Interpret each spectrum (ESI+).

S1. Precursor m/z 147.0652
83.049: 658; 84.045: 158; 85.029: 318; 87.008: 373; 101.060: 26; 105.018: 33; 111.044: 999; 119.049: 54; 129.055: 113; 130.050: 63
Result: Composition C6H11O4+; not identified further. May be an in-source fragment. (p = 1.00). Observed at 1.8 min.
Peak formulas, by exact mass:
  83.049: C5H7O+ (CH2O2 + H2O lost)
  85.029: C4H5O2+ (C2H6O2 lost)
  87.008: C3H3O3+ (C3H8O lost)
  111.044: C6H7O2+ (2 H2O lost)
  129.055: C6H9O3+ (H2O lost)

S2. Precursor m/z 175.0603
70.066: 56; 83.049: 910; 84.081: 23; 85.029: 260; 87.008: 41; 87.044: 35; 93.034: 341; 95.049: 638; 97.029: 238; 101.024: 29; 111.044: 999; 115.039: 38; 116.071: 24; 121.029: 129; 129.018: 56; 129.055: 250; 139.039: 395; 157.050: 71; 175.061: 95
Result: C7H11O5+; most likely C7H10O5 as [M+H]+. No structure assigned. (p = 0.97). Observed at 1.8 min.
Peak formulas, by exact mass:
  83.049: C5H7O+ (C2H4O4 lost)
  85.029: C4H5O2+ (C3H6O3 lost)
  87.008: C3H3O3+ (C4H8O2 lost)
  93.034: C6H5O+ (CH6O4 lost)
  95.049: C6H7O+ (CH4O4 lost)
  97.029: C5H5O2+ (C2H6O3 lost)
  111.044: C6H7O2+ (CH2O2 + H2O lost)
  121.029: C7H5O2+ (3 H2O lost)
  129.018: C5H5O4+ (C2H6O lost)
  129.055: C6H9O3+ (CH2O2 lost)
  139.039: C7H7O3+ (2 H2O lost)
  157.050: C7H9O4+ (H2O lost)
  175.061: precursor

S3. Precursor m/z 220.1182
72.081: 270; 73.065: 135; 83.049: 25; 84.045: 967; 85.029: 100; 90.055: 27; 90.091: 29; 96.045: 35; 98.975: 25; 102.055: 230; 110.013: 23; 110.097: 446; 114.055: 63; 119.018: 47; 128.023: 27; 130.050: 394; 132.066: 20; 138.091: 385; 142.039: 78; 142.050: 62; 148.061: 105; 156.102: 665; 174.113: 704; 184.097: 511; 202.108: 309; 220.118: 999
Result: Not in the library, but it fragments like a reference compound (CC(CO)NC(CCC(=O)O)C(=O)O) offset by +14.0157 = +CH2. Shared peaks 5, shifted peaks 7. So [M+H]+ of C9H17NO5. Suggests one more CH2 (methylated form or homolog). The link is tentative. Observed at 1.8 min.
Peak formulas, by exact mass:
  72.081: C4H10N+
  84.045: C4H6NO+
  102.055: C4H8NO2+
  110.097: C7H12N+
  114.055: C5H8NO2+
  130.050: C5H8NO3+ (C4H10O2 lost)
  138.091: C8H12NO+ (CH6O4 lost)
  148.061: C5H10NO4+ (C4H8O lost)
  156.102: C8H14NO2+ (CH2O2 + H2O lost)
  174.113: C8H16NO3+ (CH2O2 lost)
  184.097: C9H14NO3+ (2 H2O lost)
  202.108: C9H16NO4+ (H2O lost)
  220.118: precursor

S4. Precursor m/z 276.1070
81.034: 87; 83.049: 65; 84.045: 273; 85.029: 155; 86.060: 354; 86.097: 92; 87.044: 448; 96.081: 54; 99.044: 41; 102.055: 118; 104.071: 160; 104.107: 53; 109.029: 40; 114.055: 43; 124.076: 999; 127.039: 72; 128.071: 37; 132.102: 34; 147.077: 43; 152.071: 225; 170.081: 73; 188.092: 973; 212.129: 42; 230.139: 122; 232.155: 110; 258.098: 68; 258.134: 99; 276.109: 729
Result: Level 4: C11H18NO7+. Observed at 1.9 min.
Peak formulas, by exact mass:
  81.034: C5H5O+
  83.049: C5H7O+
  84.045: C4H6NO+
  85.029: C4H5O2+
  86.060: C4H8NO+
  86.097: C5H12N+
  87.044: C4H7O2+
  96.081: C6H10N+
  99.044: C5H7O2+
  102.055: C4H8NO2+
  104.071: C4H10NO2+
  104.107: C5H14NO+
  114.055: C5H8NO2+
  124.076: C7H10NO+
  127.039: C6H7O3+
  152.071: C8H10NO2+
  170.081: C8H12NO3+
  188.092: C8H14NO4+ (C3H4O3 lost)
  258.098: C11H16NO6+ (H2O lost)
  276.109: precursor

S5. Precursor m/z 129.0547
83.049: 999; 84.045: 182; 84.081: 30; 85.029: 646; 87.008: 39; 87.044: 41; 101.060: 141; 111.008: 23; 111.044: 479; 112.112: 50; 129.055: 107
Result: Composition C6H9O3+; not identified further. (p = 1.00). Observed at 1.9 min.
Peak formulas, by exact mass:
  83.049: C5H7O+ (CH2O2 lost)
  85.029: C4H5O2+ (C2H4O lost)
  87.044: C4H7O2+ (C2H2O lost)
  101.060: C5H9O2+ (CO lost)
  111.044: C6H7O2+ (H2O lost)
  129.055: precursor

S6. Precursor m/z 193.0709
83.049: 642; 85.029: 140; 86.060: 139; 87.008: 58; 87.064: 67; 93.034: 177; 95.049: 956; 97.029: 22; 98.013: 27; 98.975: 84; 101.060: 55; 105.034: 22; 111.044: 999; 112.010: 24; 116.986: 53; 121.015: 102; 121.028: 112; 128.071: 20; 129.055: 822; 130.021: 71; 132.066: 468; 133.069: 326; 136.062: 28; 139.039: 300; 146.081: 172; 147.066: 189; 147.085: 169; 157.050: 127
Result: C7H13O6+; most likely C7H12O6 as [M+H]+. No structure assigned. (p = 1.00). Observed at 1.9 min.
Peak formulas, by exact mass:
  83.049: C5H7O+
  85.029: C4H5O2+
  87.008: C3H3O3+
  93.034: C6H5O+
  95.049: C6H7O+ (CH6O5 lost)
  101.060: C5H9O2+ (C2H4O4 lost)
  111.044: C6H7O2+ (CH6O4 lost)
  121.028: C7H5O2+ (H8O4 lost)
  129.055: C6H9O3+ (CH2O2 + H2O lost)
  139.039: C7H7O3+ (3 H2O lost)
  147.066: C6H11O4+ (CH2O2 lost)
  157.050: C7H9O4+ (2 H2O lost)
Structure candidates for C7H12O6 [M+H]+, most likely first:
  Quinic acid, O=C(O)C1(O)CC(O)C(O)C(O)C1: 0.23
  none of these: 0.77

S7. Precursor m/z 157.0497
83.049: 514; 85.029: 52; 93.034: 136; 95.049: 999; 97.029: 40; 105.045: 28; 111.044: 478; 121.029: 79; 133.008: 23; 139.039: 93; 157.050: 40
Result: Composition C7H9O4+; not identified further. (p = 1.00). Observed at 1.9 min.
Peak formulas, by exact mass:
  83.049: C5H7O+ (C2H2O3 lost)
  85.029: C4H5O2+ (C3H4O2 lost)
  93.034: C6H5O+ (CH2O2 + H2O lost)
  95.049: C6H7O+ (CH2O3 lost)
  97.029: C5H5O2+ (C2H4O2 lost)
  111.044: C6H7O2+ (CH2O2 lost)
  121.029: C7H5O2+ (2 H2O lost)
  139.039: C7H7O3+ (H2O lost)
  157.050: precursor

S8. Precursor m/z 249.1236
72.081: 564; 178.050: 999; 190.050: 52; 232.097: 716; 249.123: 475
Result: C13H17N2O3+; most likely C13H16N2O3 as [M+H]+. No structure assigned. (p = 0.82). Observed at 1.9 min.
Peak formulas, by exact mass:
  72.081: C4H10N+
  178.050: C9H8NO3+ (C4H9N lost)
  190.050: C10H8NO3+ (C3H9N lost)
  232.097: C13H14NO3+ (NH3 lost)
  249.123: precursor

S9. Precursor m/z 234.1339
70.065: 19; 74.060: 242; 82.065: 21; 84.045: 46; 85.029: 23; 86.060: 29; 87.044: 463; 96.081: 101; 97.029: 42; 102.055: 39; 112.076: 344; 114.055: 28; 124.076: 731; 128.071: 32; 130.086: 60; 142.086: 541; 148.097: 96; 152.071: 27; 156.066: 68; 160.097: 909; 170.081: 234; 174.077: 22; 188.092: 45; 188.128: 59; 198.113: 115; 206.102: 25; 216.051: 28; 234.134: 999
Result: C10H20NO5+; most likely C10H19NO5 as [M+H]+. No structure assigned. (p = 0.97). Observed at 1.9 min.
Peak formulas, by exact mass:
  74.060: C3H8NO+
  84.045: C4H6NO+
  87.044: C4H7O2+
  96.081: C6H10N+
  97.029: C5H5O2+
  102.055: C4H8NO2+
  112.076: C6H10NO+
  124.076: C7H10NO+
  130.086: C6H12NO2+
  142.086: C7H12NO2+ (C3H8O3 lost)
  148.097: C6H14NO3+ (C4H6O2 lost)
  156.066: C7H10NO3+ (C3H10O2 lost)
  160.097: C7H14NO3+ (C3H6O2 lost)
  170.081: C8H12NO3+ (C2H8O2 lost)
  188.092: C8H14NO4+ (C2H6O lost)
  188.128: C9H18NO3+ (CH2O2 lost)
  198.113: C10H16NO3+ (2 H2O lost)
  234.134: precursor

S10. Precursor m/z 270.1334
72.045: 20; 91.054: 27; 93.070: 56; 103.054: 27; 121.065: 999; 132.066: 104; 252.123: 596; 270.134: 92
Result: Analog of 3-hydroxypentanoyl tyramine (CCC(O)CC(=O)NCCc1ccc(O)cc1); mass difference +31.9898, +O2. (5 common, 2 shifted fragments) So [M+H]+ of C13H19NO5. Most simply two more oxygens, position undetermined. The scaffold is a hypothesis. Observed at 1.9 min.
Peak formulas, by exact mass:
  91.054: C7H7+
  93.070: C7H9+
  103.054: C8H7+
  121.065: C8H9O+
  132.066: C5H10NO3+
  252.123: C13H18NO4+ (H2O lost)
  270.134: precursor

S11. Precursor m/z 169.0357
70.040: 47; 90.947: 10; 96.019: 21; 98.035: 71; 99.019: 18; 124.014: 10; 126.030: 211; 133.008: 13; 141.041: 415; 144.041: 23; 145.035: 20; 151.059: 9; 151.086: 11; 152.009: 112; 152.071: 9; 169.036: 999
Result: C5H4N4O3, seen as [M+H]+. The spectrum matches Uric acid, O=c1[nH]c(=O)c2[nH]c(=O)[nH]c2[nH]1 (MSI level 2). Observed at 1.9 min.
Peak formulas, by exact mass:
  96.019: C3H2N3O+ (C2H3NO2 lost)
  98.035: C3H4N3O+ (C2HNO2 lost)
  99.019: C3H3N2O2+ (C2H2N2O lost)
  126.030: C4H4N3O2+ (HNCO lost)
  141.041: C4H5N4O2+ (CO lost)
  169.036: precursor

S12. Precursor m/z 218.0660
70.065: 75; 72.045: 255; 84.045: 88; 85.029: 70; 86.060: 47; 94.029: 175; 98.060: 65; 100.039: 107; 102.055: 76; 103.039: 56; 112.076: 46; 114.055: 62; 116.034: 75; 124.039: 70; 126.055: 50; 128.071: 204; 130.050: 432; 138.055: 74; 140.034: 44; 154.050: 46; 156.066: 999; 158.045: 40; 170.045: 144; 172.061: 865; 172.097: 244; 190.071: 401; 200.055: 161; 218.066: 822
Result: Composition C8H12NO6+; not identified further. (p = 0.98). Observed at 1.9 min.
Peak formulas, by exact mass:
  70.065: C4H8N+
  72.045: C3H6NO+
  84.045: C4H6NO+
  85.029: C4H5O2+
  86.060: C4H8NO+
  94.029: C5H4NO+
  98.060: C5H8NO+
  100.039: C4H6NO2+
  102.055: C4H8NO2+
  103.039: C4H7O3+
  112.076: C6H10NO+
  114.055: C5H8NO2+
  116.034: C4H6NO3+
  124.039: C6H6NO2+ (C2H6O4 lost)
  126.055: C6H8NO2+ (C2H4O4 lost)
  128.071: C6H10NO2+ (C2H2O4 lost)
  130.050: C5H8NO3+ (C3H4O3 lost)
  138.055: C7H8NO2+ (CH4O4 lost)
  140.034: C6H6NO3+ (C2H6O3 lost)
  154.050: C7H8NO3+ (CH2O2 + H2O lost)
  156.066: C7H10NO3+ (CH2O3 lost)
  158.045: C6H8NO4+ (C2H4O2 lost)
  170.045: C7H8NO4+ (CH4O2 lost)
  172.061: C7H10NO4+ (CH2O2 lost)
  190.071: C7H12NO5+ (CO lost)
  200.055: C8H10NO5+ (H2O lost)
  218.066: precursor

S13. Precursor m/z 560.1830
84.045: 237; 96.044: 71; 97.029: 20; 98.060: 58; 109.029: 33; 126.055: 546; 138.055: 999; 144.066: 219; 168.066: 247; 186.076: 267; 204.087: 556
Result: Composition C20H34NO17+; not identified further. (p = 0.99). Observed at 2.0 min.
Peak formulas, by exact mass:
  84.045: C4H6NO+
  96.044: C5H6NO+
  98.060: C5H8NO+
  126.055: C6H8NO2+
  138.055: C7H8NO2+
  144.066: C6H10NO3+
  168.066: C8H10NO3+
  186.076: C8H12NO4+
  204.087: C8H14NO5+

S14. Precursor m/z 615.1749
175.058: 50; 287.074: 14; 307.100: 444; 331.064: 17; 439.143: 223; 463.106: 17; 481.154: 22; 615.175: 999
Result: C21H36NaO19+; most likely C21H36O19 as [M+Na]+. No structure assigned. (p = 0.91). Observed at 2.0 min.
Peak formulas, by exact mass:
  175.058: C5H12NaO5+
  307.100: C10H20NaO9+
  439.143: C15H28NaO13+
  615.175: precursor

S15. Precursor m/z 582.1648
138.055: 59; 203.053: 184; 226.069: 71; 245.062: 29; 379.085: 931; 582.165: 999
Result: C20H33NNaO17+; most likely C20H33NO17 as [M+Na]+. No structure assigned. Class: Organooxygen compounds. (p = 0.99). Observed at 2.0 min.
Peak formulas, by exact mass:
  138.055: C7H8NO2+
  203.053: C6H12NaO6+
  226.069: C8H13NNaO5+
  379.085: C12H20NaO12+
  582.165: precursor

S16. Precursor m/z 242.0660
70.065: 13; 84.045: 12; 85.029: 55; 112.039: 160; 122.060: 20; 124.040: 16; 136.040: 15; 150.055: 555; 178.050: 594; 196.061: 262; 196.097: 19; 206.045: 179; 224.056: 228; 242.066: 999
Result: C10H12NO6+; most likely C10H11NO6 as [M+H]+. No structure assigned. (p = 0.89). Observed at 2.0 min.
Peak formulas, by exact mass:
  85.029: C4H5O2+
  112.039: C5H6NO2+
  150.055: C8H8NO2+ (C2H4O4 lost)
  178.050: C9H8NO3+ (CH2O2 + H2O lost)
  196.061: C9H10NO4+ (CH2O2 lost)
  206.045: C10H8NO4+ (2 H2O lost)
  224.056: C10H10NO5+ (H2O lost)
  242.066: precursor
Structure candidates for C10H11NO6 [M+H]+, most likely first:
  2-(3-methyl-2,5-dioxopyrrol-1-yl)pentanedioic acid, CC1=CC(=O)N(C(CCC(=O)O)C(=O)O)C1=O: 0.42
  2-(4-methyl-2,5-dioxopyrrol-3-yl)pentanedioic acid, CC1=C(C(CCC(=O)O)C(=O)O)C(=O)NC1=O: 0.04
  none of these: 0.54

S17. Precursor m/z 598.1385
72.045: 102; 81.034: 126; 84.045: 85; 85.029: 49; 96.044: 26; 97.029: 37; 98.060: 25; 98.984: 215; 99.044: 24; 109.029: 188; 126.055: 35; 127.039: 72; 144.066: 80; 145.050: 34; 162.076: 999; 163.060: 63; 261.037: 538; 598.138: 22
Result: Composition C18H33NO19P+; not identified further. (p = 0.94). Observed at 2.0 min.
Peak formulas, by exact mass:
  72.045: C3H6NO+
  81.034: C5H5O+
  84.045: C4H6NO+
  85.029: C4H5O2+
  98.984: H4O4P+
  109.029: C6H5O2+
  127.039: C6H7O3+
  144.066: C6H10NO3+
  162.076: C6H12NO4+
  163.060: C6H11O5+
  261.037: C6H14O9P+
  598.138: precursor

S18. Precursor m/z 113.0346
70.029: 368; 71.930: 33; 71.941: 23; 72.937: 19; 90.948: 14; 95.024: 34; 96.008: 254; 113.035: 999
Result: C4H4N2O2, seen as [M+H]+. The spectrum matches Uracil, c1cc(=O)[nH]c(=O)[nH]1 (MSI level 2). Observed at 2.0 min.
Peak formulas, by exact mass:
  70.029: C3H4NO+ (HNCO lost)
  95.024: C4H3N2O+ (H2O lost)
  96.008: C4H2NO2+ (NH3 lost)
  113.035: precursor

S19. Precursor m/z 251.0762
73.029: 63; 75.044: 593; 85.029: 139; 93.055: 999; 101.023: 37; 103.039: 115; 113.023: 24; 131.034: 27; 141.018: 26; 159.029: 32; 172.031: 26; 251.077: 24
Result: Best ion formula, uncertain: C9H15O8+. (p = 0.76). Observed at 2.1 min.
Peak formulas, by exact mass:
  73.029: C3H5O2+
  75.044: C3H7O2+
  85.029: C4H5O2+
  93.055: C3H9O3+
  103.039: C4H7O3+
  251.077: precursor
Structure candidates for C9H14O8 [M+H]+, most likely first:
  O=C1OC(C(O)CO)C(OCC(O)CO)=C1O: 0.19
  O=C1OC(C(O)CO)C(O)=C1OCC(O)CO: 0.12
  O=C1OC(C(CO)OCC(O)CO)C(O)=C1O: 0.05
  none of these: 0.64

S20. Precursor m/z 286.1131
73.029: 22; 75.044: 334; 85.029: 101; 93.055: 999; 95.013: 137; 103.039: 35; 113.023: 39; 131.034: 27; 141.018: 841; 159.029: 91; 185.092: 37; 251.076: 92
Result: C9H20NO9+; most likely C9H16O9 as [M+NH4]+. No structure assigned. (p = 0.99). Observed at 2.1 min.
Peak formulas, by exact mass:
  75.044: C3H7O2+
  85.029: C4H5O2+
  93.055: C3H9O3+
  95.013: C5H3O2+
  141.018: C6H5O4+
  159.029: C6H7O5+
  251.076: C9H15O8+ (H2O + NH3 lost)

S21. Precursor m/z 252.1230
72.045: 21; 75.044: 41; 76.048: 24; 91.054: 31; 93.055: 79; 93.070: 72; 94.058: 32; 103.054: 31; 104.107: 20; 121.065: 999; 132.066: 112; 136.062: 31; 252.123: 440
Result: Composition C13H18NO4+; not identified further. (p = 0.99). Observed at 2.1 min.
Peak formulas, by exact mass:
  75.044: C3H7O2+
  93.055: C3H9O3+
  93.070: C7H9+
  121.065: C8H9O+
  132.066: C5H10NO3+
  252.123: precursor

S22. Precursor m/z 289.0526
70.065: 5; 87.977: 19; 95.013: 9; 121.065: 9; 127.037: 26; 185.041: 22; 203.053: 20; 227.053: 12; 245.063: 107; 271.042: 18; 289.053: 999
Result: C9H14NaO9+; most likely C9H14O9 as [M+Na]+. No structure assigned. (p = 0.97). Observed at 2.2 min.
Peak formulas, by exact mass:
  95.013: C5H3O2+
  127.037: C4H8NaO3+
  185.041: C6H10NaO5+
  203.053: C6H12NaO6+ (C3H2O3 lost)
  227.053: C8H12NaO6+ (CH2O3 lost)
  245.063: C8H14NaO7+ (CO2 lost)
  271.042: C9H12NaO8+ (H2O lost)
  289.053: precursor
Structure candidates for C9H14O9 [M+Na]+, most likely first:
  O=C(O)CC(=O)OCC1OC(O)C(O)C(O)C1O: 0.24
  O=CC(O)C(O)C(O)C(O)COC(=O)CC(=O)O: 0.05
  none of these: 0.71

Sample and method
Source: Solanum lycopersicum
Instrument: Q Exactive
Material: Leaves
Method: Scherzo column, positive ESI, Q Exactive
Extract: methanol-water (1:1)
Dataset: Tomato Endophyte Positive Mode
Keywords: Tomato, Endophyte
MassIVE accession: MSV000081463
